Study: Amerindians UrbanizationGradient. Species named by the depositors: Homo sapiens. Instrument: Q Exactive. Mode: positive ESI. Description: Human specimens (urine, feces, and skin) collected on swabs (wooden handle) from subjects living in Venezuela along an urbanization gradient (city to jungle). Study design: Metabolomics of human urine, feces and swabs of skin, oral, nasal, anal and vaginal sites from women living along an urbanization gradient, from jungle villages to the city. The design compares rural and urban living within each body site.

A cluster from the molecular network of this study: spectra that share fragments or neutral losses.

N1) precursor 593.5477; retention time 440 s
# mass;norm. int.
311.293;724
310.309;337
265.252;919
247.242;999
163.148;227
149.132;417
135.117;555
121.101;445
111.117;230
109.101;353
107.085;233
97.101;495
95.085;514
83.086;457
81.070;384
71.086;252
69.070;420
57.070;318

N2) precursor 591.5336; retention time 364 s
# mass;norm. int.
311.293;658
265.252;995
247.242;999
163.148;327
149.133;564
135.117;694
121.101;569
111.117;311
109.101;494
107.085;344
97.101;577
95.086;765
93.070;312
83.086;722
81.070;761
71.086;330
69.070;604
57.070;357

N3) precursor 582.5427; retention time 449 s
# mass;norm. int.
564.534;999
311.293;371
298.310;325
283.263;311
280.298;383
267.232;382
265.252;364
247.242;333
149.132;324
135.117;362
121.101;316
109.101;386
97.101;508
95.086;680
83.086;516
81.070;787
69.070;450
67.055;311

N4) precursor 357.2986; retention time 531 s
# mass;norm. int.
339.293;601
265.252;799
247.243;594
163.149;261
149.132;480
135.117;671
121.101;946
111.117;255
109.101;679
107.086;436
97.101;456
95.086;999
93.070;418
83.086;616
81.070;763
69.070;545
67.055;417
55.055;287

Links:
N1 - N2: 2.014 (+H2)
N2 - N4: 234.235 (+C17H30)
N3 - N4: 225.244 (+C15H31N)

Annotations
N2: C38H71O4+; most likely C38H72O5 as [M+H-H2O]+. No structure assigned. Likely class: Glycerolipids.
N1: The ion is C38H73O4+. Likely class: Fatty Acyls. (p = 0.99)
N4: Lipid MG 18:1 (C21H40O4, [M+H]+); chains and positions are not fixed.
N3: Best ion formula, uncertain: C36H72NO4+.
